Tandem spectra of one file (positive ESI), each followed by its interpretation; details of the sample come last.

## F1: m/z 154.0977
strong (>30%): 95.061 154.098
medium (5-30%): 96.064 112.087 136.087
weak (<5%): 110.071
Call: The ion is C7H12N3O+. Retention 17 s.
Annotated peaks: 154.098 = precursor; 136.087 = C7H10N3+ (H2O lost); 112.087 = C5H10N3+ (C2H2O lost); 95.061 = C5H7N2+ (C2H5NO lost)

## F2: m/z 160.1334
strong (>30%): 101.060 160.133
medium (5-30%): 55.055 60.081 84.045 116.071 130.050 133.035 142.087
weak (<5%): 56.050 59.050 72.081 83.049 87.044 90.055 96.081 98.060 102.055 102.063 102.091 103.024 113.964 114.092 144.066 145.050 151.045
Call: The ion is C8H18NO2+. Retention 17 s.
Annotated peaks: 160.133 = precursor; 116.071 = C5H10NO2+ (C3H8 lost); 114.092 = C6H12NO+ (C2H6O lost); 101.060 = C5H9O2+ (C3H9N lost); 98.060 = C5H8NO+ (C3H10O lost); 84.045 = C4H6NO+ (C4H12O lost); 83.049 = C5H7O+ (C3H11NO lost); 60.081 = C3H10N+; 56.050 = C3H6N+; 55.055 = C4H7+

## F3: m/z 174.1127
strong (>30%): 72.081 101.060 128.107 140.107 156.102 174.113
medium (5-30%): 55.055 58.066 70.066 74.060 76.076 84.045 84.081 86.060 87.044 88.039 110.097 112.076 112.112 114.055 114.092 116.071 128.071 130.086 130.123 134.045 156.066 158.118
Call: Likely formula C8H15NO3 ([M+H]+, ion C8H16NO3+). Retention 19 s.
Annotated peaks: 174.113 = precursor; 156.102 = C8H14NO2+ (H2O lost); 130.123 = C7H16NO+ (CO2 lost); 130.086 = C6H12NO2+ (C2H4O lost); 128.107 = C7H14NO+ (CH2O2 lost); 128.071 = C6H10NO2+ (C2H6O lost); 116.071 = C5H10NO2+ (C3H6O lost); 114.092 = C6H12NO+ (C2H4O2 lost); 114.055 = C5H8NO2+ (C3H8O lost); 112.112 = C7H14N+ (CH2O3 lost); 112.076 = C6H10NO+ (C2H6O2 lost); 110.097 = C7H12N+ (CH2O2 + H2O lost); 101.060 = C5H9O2+ (C3H7NO lost); 88.039 = C3H6NO2+ (C5H10O lost); 87.044 = C4H7O2+ (C4H9NO lost); 86.060 = C4H8NO+ (C4H8O2 lost); 84.081 = C5H10N+ (C3H6O3 lost); 84.045 = C4H6NO+ (C4H10O2 lost); 76.076 = C3H10NO+ (C5H6O2 lost); 74.060 = C3H8NO+; 72.081 = C4H10N+; 70.066 = C4H8N+; 58.066 = C3H8N+; 55.055 = C4H7+

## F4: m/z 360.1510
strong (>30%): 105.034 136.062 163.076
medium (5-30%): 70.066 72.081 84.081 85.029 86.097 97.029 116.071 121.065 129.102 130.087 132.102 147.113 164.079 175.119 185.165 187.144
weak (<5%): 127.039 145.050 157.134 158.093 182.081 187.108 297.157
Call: The ion is C12H26NO11+. Retention 20 s.
Annotated peaks: 163.076 = C10H11O2+; 121.065 = C8H9O+; 105.034 = C7H5O+; 97.029 = C5H5O2+; 85.029 = C4H5O2+

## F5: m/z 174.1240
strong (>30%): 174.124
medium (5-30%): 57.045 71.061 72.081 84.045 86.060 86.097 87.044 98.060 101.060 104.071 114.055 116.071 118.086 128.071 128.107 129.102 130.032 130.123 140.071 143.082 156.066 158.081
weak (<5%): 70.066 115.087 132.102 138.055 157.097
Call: Likely formula C7H15N3O2 ([M+H]+, ion C7H16N3O2+). Retention 21 s.
Chance of each structure for C7H15N3O2 [M+H]+: CN=C(NC)NCCCC(=O)O (in silico) 0.10; CN=C(N)NC(C(=O)O)C(C)C (in silico) 0.07; other 0.83
Annotated peaks: 174.124 = precursor; 157.097 = C7H13N2O2+ (NH3 lost); 143.082 = C6H11N2O2+ (CH5N lost); 132.102 = C6H14NO2+ (CH2N2 lost); 129.102 = C6H13N2O+ (CH3NO lost); 128.071 = C6H10NO2+ (CH6N2 lost); 118.086 = C5H12NO2+ (C2H4N2 lost); 116.071 = C5H10NO2+ (C2H6N2 lost); 115.087 = C5H11N2O+ (C2H5NO lost); 114.055 = C5H8NO2+ (C2H8N2 lost); 104.071 = C4H10NO2+ (C3H6N2 lost); 101.060 = C5H9O2+ (C2H7N3 lost); 98.060 = C5H8NO+ (C2H8N2O lost); 87.044 = C4H7O2+ (C3H9N3 lost); 86.097 = C5H12N+ (C2H4N2O2 lost); 86.060 = C4H8NO+ (C3H8N2O lost); 84.045 = C4H6NO+ (C3H10N2O lost); 72.081 = C4H10N+; 71.061 = C3H7N2+; 70.066 = C4H8N+; 57.045 = C2H5N2+

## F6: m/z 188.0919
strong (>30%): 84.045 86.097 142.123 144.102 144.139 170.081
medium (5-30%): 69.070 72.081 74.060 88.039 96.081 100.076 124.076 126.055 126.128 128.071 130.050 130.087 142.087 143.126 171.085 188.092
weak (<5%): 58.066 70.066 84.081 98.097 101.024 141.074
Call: The ion is C8H14NO4+. Retention 23 s.
Annotated peaks: 188.092 = precursor; 170.081 = C8H12NO3+ (H2O lost); 144.102 = C7H14NO2+ (CO2 lost); 142.087 = C7H12NO2+ (CH2O2 lost); 130.087 = C6H12NO2+ (C2H2O2 lost); 130.050 = C5H8NO3+ (C3H6O lost); 128.071 = C6H10NO2+ (C2H4O2 lost); 126.055 = C6H8NO2+ (C2H6O2 lost); 124.076 = C7H10NO+ (CH2O2 + H2O lost); 101.024 = C4H5O3+ (C4H9NO lost); 100.076 = C5H10NO+ (C3H4O3 lost); 96.081 = C6H10N+ (C2H4O4 lost); 88.039 = C3H6NO2+; 86.097 = C5H12N+; 84.081 = C5H10N+; 84.045 = C4H6NO+; 74.060 = C3H8NO+; 72.081 = C4H10N+; 70.066 = C4H8N+; 69.070 = C5H9+

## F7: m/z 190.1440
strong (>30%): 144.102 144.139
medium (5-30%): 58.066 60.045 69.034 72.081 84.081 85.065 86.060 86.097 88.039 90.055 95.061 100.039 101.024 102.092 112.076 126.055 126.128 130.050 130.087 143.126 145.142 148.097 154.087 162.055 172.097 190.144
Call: Likely formula C9H19NO3 ([M+H]+, ion C9H20NO3+). Likely class: Carboxylic acids and derivatives. Retention 25 s.
Chance of each structure for C9H19NO3 [M+H]+: CCC(C)C(NC(C)CO)C(=O)O 0.10; other 0.90
Annotated peaks: 190.144 = precursor; 148.097 = C6H14NO3+ (C3H6 lost); 144.139 = C8H18NO+ (CH2O2 lost); 144.102 = C7H14NO2+ (C2H6O lost); 130.087 = C6H12NO2+ (C3H8O lost); 126.128 = C8H16N+ (CH2O2 + H2O lost); 112.076 = C6H10NO+ (C3H10O2 lost); 102.092 = C5H12NO+ (C4H8O2 lost); 101.024 = C4H5O3+ (C5H15N lost); 100.039 = C4H6NO2+ (C5H14O lost); 90.055 = C3H8NO2+; 88.039 = C3H6NO2+; 86.097 = C5H12N+; 86.060 = C4H8NO+; 85.065 = C5H9O+; 84.081 = C5H10N+; 72.081 = C4H10N+; 69.034 = C4H5O+; 60.045 = C2H6NO+; 58.066 = C3H8N+

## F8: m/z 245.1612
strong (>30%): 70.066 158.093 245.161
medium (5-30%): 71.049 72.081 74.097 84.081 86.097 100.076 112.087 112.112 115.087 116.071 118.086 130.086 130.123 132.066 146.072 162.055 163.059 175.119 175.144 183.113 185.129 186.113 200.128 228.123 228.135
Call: Likely formula C10H20N4O3 ([M+H]+, ion C10H21N4O3+). Likely class: Carboxylic acids and derivatives. Retention 25 s.
Chance of each structure for C10H20N4O3 [M+H]+: C4:0 N-Acyl Arginine, CCCC(=O)NC(CCCNC(=N)N)C(=O)O (in silico) 0.07; CC(C)C(=O)NC(CCCNC(=N)N)C(=O)O (in silico) 0.04; other 0.89
Annotated peaks: 245.161 = precursor; 228.135 = C10H18N3O3+ (NH3 lost); 186.113 = C9H16NO3+ (CH5N3 lost); 185.129 = C9H17N2O2+ (CH4N2O lost); 183.113 = C9H15N2O2+ (CH6N2O lost); 175.144 = C8H19N2O2+ (C2H2N2O lost); 175.119 = C6H15N4O2+ (C4H6O lost); 158.093 = C6H12N3O2+ (C4H9NO lost); 146.072 = C8H8N3+ (C2H13NO3 lost); 132.066 = C5H10NO3+; 130.123 = C7H16NO+; 130.086 = C6H12NO2+; 118.086 = C5H12NO2+; 116.071 = C5H10NO2+; 115.087 = C5H11N2O+; 112.112 = C7H14N+; 112.087 = C5H10N3+; 100.076 = C5H10NO+; 86.097 = C5H12N+; 84.081 = C5H10N+; 74.097 = C4H12N+; 72.081 = C4H10N+; 71.049 = C4H7O+; 70.066 = C4H8N+

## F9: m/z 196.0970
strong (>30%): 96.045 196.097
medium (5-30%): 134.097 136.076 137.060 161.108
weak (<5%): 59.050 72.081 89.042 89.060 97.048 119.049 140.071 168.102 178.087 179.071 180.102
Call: Likely formula C10H13NO3 ([M+H]+, ion C10H14NO3+). Retention 34 s.
Chance of each structure for C10H13NO3 [M+H]+: Tyrosine methyl ester, COC(=O)C(N)Cc1ccc(O)cc1 0.11; other 0.89
Annotated peaks: 196.097 = precursor; 179.071 = C10H11O3+ (NH3 lost); 168.102 = C9H14NO2+ (CO lost); 140.071 = C7H10NO2+ (C3H4O lost); 137.060 = C8H9O2+ (C2H5NO lost); 136.076 = C8H10NO+ (C2H4O2 lost); 134.097 = C9H12N+ (CH2O3 lost); 96.045 = C5H6NO+; 89.060 = C4H9O2+; 59.050 = C3H7O+

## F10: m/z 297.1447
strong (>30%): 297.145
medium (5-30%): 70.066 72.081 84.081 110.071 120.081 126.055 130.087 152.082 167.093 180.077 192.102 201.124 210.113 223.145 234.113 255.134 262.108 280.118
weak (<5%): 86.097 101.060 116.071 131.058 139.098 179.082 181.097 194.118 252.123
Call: Best ion formula, uncertain: C14H21N2O5+. Another ion of the same compound would help confirm this. Retention 34 s.
Annotated peaks: 297.145 = precursor; 280.118 = C14H18NO5+ (NH3 lost); 262.108 = C14H16NO4+ (H2O + NH3 lost); 255.134 = C12H19N2O4+ (C2H2O lost); 252.123 = C13H18NO4+ (CH3NO lost); 234.113 = C13H16NO3+ (CH5NO2 lost); 223.145 = C12H19N2O2+ (C2H2O3 lost); 210.113 = C11H16NO3+ (C3H5NO2 lost); 201.124 = C9H17N2O3+ (C5H4O2 lost); 194.118 = C11H16NO2+; 192.102 = C11H14NO2+; 181.097 = C9H13N2O2+; 179.082 = C9H11N2O2+; 130.087 = C6H12NO2+; 126.055 = C6H8NO2+; 120.081 = C8H10N+; 116.071 = C5H10NO2+; 101.060 = C5H9O2+; 86.097 = C5H12N+; 84.081 = C5H10N+; 72.081 = C4H10N+; 70.066 = C4H8N+

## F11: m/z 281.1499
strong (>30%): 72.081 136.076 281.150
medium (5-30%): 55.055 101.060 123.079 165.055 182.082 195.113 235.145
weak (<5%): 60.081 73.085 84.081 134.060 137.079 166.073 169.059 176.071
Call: C14H20N2O4, [M+H]+: Val-Tyr or an isomer (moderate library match). CC(C)C(N)C(=O)NC(Cc1ccc(O)cc1)C(=O)O. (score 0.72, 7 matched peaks). Retention 35 s.
Annotated peaks: 281.150 = precursor; 235.145 = C13H19N2O2+ (CH2O2 lost); 182.082 = C9H12NO3+ (C5H9NO lost); 165.055 = C9H9O3+; 136.076 = C8H10NO+; 72.081 = C4H10N+; 55.055 = C4H7+

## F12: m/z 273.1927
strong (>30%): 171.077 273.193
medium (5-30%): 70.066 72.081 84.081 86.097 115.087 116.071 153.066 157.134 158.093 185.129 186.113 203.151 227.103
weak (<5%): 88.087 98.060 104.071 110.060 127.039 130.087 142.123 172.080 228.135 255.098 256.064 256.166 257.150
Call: Likely formula C12H24N4O3 ([M+H]+, ion C12H25N4O3+). Retention 36 s.
Annotated peaks: 273.193 = precursor; 256.166 = C12H22N3O3+ (NH3 lost); 228.135 = C10H18N3O3+ (C2H7N lost); 203.151 = C8H19N4O2+ (C4H6O lost); 186.113 = C9H16NO3+ (C3H9N3 lost); 185.129 = C9H17N2O2+ (C3H8N2O lost); 171.077 = C7H11N2O3+; 158.093 = C6H12N3O2+; 157.134 = C8H17N2O+; 142.123 = C8H16NO+; 130.087 = C6H12NO2+; 127.039 = C6H7O3+; 116.071 = C5H10NO2+; 115.087 = C5H11N2O+; 110.060 = C6H8NO+; 104.071 = C4H10NO2+; 98.060 = C5H8NO+; 88.087 = C3H10N3+; 86.097 = C5H12N+; 84.081 = C5H10N+; 72.081 = C4H10N+; 70.066 = C4H8N+

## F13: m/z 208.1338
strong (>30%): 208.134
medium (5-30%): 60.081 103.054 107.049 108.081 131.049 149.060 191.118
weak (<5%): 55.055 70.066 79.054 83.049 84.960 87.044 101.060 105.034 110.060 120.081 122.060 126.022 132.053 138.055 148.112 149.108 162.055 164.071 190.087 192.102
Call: The ion is C12H18NO2+. Retention 37 s.
Annotated peaks: 208.134 = precursor; 192.102 = C11H14NO2+ (CH4 lost); 164.071 = C9H10NO2+ (C3H8 lost); 149.060 = C9H9O2+ (C3H9N lost); 148.112 = C10H14N+ (C2H4O2 lost); 138.055 = C7H8NO2+ (C5H10 lost); 131.049 = C9H7O+ (C3H11NO lost); 122.060 = C7H8NO+ (C5H10O lost); 120.081 = C8H10N+ (C4H8O2 lost); 110.060 = C6H8NO+ (C6H10O lost); 108.081 = C7H10N+; 107.049 = C7H7O+; 105.034 = C7H5O+; 103.054 = C8H7+; 101.060 = C5H9O2+; 87.044 = C4H7O2+; 83.049 = C5H7O+; 79.054 = C6H7+; 70.066 = C4H8N+; 60.081 = C3H10N+; 55.055 = C4H7+

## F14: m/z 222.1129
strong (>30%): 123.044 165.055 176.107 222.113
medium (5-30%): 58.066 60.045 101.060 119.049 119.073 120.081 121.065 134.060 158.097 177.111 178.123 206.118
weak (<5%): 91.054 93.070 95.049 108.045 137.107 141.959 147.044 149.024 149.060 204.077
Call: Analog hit: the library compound | CCCCNC(Cc1ccc(O)cc1)C(=O)O | [M+H]+ | delta -16.0313 | -CH4. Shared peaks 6, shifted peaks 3. So [M+H]+ of C12H15NO3. Treat the relationship as a lead only. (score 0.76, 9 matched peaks). Retention 40 s.
Annotated peaks: 222.113 = precursor; 176.107 = C11H14NO+ (CH2O2 lost); 165.055 = C9H9O3+ (C3H7N lost); 149.024 = C8H5O3+ (C4H11N lost); 147.044 = C9H7O2+ (C3H9NO lost); 134.060 = C8H8NO+ (C4H8O2 lost); 123.044 = C7H7O2+ (C5H9NO lost); 121.065 = C8H9O+; 119.049 = C8H7O+; 95.049 = C6H7O+; 91.054 = C7H7+; 58.066 = C3H8N+

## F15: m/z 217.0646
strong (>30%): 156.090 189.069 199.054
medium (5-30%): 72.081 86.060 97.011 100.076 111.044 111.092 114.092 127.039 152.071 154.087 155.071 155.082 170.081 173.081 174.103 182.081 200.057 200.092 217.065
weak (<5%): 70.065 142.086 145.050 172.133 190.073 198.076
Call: Likely formula C8H12N2O3S ([M+H]+, ion C8H13N2O3S+). Retention 41 s.
Annotated peaks: 217.065 = precursor; 199.054 = C8H11N2O2S+ (H2O lost); 189.069 = C7H13N2O2S+ (CO lost); 170.081 = C8H12NO3+ (HNS lost); 155.082 = C7H11N2O2+ (CH2OS lost); 155.071 = C8H11O3+ (H2N2S lost); 154.087 = C8H12NO2+ (HNOS lost); 152.071 = C8H10NO2+ (H3NOS lost); 142.086 = C7H12NO2+ (CHNOS lost); 127.039 = C6H7O3+ (C2H6N2S lost); 114.092 = C6H12NO+; 111.092 = C6H11N2+; 111.044 = C6H7O2+; 100.076 = C5H10NO+; 97.011 = C5H5S+; 86.060 = C4H8NO+; 72.081 = C4H10N+; 70.065 = C4H8N+

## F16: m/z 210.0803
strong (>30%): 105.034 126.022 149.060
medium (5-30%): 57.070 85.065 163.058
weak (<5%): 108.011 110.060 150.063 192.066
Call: Likely formula C7H15NO4S ([M+H]+, ion C7H16NO4S+). Retention 42 s.
Chance of each structure for C7H15NO4S [M+H]+: Tau-C5:0, CCCCC(=O)NCCS(=O)(=O)O (in silico) 0.06; CC(C)CC(=O)NCCS(=O)(=O)O (in silico) 0.05; other 0.89
Annotated peaks: 126.022 = C2H8NO3S+ (C5H8O lost); 105.034 = C7H5O+; 85.065 = C5H9O+; 57.070 = C4H9+

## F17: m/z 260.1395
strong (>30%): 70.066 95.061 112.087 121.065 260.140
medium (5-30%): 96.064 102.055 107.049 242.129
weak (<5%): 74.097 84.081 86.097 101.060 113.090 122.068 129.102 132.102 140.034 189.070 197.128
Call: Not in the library, but it fragments like FA 9:4 amide of histamine offset by +15.9949 = +O. (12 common, 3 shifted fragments) That gives C14H17N3O2 ([M+H]+). The formula is firmer than the structure. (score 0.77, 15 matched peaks). Retention 42 s.
Annotated peaks: 260.140 = precursor; 242.129 = C14H16N3O+ (H2O lost); 132.102 = C6H14NO2+; 121.065 = C8H9O+; 112.087 = C5H10N3+; 107.049 = C7H7O+; 101.060 = C5H9O2+; 95.061 = C5H7N2+; 86.097 = C5H12N+; 84.081 = C5H10N+; 70.066 = C4H8N+

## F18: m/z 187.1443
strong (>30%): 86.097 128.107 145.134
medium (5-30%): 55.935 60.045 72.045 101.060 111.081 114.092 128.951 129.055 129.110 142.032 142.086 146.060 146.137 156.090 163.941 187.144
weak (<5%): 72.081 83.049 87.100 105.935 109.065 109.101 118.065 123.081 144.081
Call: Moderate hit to N-(5-acetamidopentyl)acetamide, CC(=O)NCCCCCNC(C)=O; C9H18N2O2 as [M+H]+. The formula is firmer than the structure. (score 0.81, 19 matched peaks). Retention 43 s.
Annotated peaks: 187.144 = precursor; 145.134 = C7H17N2O+ (C2H2O lost); 128.107 = C7H14NO+ (C2H5NO lost); 114.092 = C6H12NO+ (C3H7NO lost); 86.097 = C5H12N+; 72.045 = C3H6NO+; 60.045 = C2H6NO+

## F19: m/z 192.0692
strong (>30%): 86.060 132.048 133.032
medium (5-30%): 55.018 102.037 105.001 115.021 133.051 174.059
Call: The ion is C7H14NO3S+. Retention 47 s.
Annotated peaks: 174.059 = C7H12NO2S+ (H2O lost); 133.032 = C5H9O2S+ (C2H5NO lost); 132.048 = C5H10NOS+ (C2H4O2 lost); 115.021 = C5H7OS+ (C2H7NO2 lost); 105.001 = C3H5O2S+ (C4H9NO lost); 102.037 = C4H8NS+ (C3H6O3 lost); 86.060 = C4H8NO+; 55.018 = C3H3O+

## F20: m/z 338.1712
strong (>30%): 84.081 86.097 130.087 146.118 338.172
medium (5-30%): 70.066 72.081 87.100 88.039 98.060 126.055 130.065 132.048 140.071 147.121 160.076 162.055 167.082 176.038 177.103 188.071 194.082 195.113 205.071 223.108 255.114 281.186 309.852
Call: Best ion formula, uncertain: C16H24N3O5+. Retention 48 s.
Annotated peaks: 338.172 = precursor; 255.114 = C15H15N2O2+ (CH9NO3 lost); 223.108 = C11H15N2O3+; 195.113 = C10H15N2O2+; 194.082 = C10H12NO3+; 188.071 = C11H10NO2+; 177.103 = C10H13N2O+; 167.082 = C8H11N2O2+; 162.055 = C9H8NO2+; 160.076 = C10H10NO+; 146.118 = C7H16NO2+; 140.071 = C7H10NO2+; 130.087 = C6H12NO2+; 130.065 = C9H8N+; 126.055 = C6H8NO2+; 98.060 = C5H8NO+; 88.039 = C3H6NO2+; 86.097 = C5H12N+; 84.081 = C5H10N+; 72.081 = C4H10N+; 70.066 = C4H8N+

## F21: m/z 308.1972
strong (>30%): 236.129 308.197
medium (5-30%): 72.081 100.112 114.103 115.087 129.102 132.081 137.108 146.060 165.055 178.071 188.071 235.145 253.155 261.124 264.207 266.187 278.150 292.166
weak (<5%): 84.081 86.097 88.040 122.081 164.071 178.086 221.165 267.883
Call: Best ion formula, uncertain: C16H26N3O3+. Retention 50 s.
Annotated peaks: 308.197 = precursor; 292.166 = C15H22N3O3+ (CH4 lost); 278.150 = C14H20N3O3+ (C2H6 lost); 266.187 = C14H24N3O2+ (C2H2O lost); 264.207 = C15H26N3O+ (CO2 lost); 253.155 = C13H21N2O3+ (C3H5N lost); 236.129 = C13H18NO3+ (C3H8N2 lost); 235.145 = C13H19N2O2+ (C3H7NO lost); 221.165 = C13H21N2O+ (C3H5NO2 lost); 178.086 = C10H12NO2+; 165.055 = C9H9O3+; 164.071 = C9H10NO2+; 146.060 = C9H8NO+; 137.108 = C8H13N2+; 132.081 = C9H10N+; 129.102 = C6H13N2O+; 122.081 = C4H12NO3+; 115.087 = C5H11N2O+; 114.103 = C5H12N3+; 100.112 = C6H14N+; 88.040 = C3H6NO2+; 86.097 = C5H12N+; 84.081 = C5H10N+; 72.081 = C4H10N+

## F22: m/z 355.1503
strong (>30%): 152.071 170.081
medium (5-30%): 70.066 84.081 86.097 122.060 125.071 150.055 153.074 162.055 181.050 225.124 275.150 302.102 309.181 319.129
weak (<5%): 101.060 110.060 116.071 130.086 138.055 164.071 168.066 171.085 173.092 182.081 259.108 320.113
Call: Likely formula C16H22N2O7 ([M+H]+, ion C16H23N2O7+). Retention 52 s.
Annotated peaks: 319.129 = C16H19N2O5+ (2 H2O lost); 302.102 = C16H16NO5+ (2 H2O + NH3 lost); 225.124 = C11H17N2O3+; 182.081 = C9H12NO3+; 181.050 = C9H9O4+; 170.081 = C8H12NO3+; 168.066 = C8H10NO3+; 164.071 = C9H10NO2+; 162.055 = C9H8NO2+; 152.071 = C8H10NO2+; 150.055 = C8H8NO2+; 125.071 = C6H9N2O+; 122.060 = C7H8NO+; 116.071 = C5H10NO2+; 110.060 = C6H8NO+; 101.060 = C5H9O2+; 86.097 = C5H12N+; 84.081 = C5H10N+; 70.066 = C4H8N+

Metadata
Source: Mus musculus
Mass spectrometer: Q Exactive
Method: C18 positive mode DDA Q Exactive
Material: feces
Data set: Maternal Infant Mouse Antibiotics
Keywords: antibiotics, milk
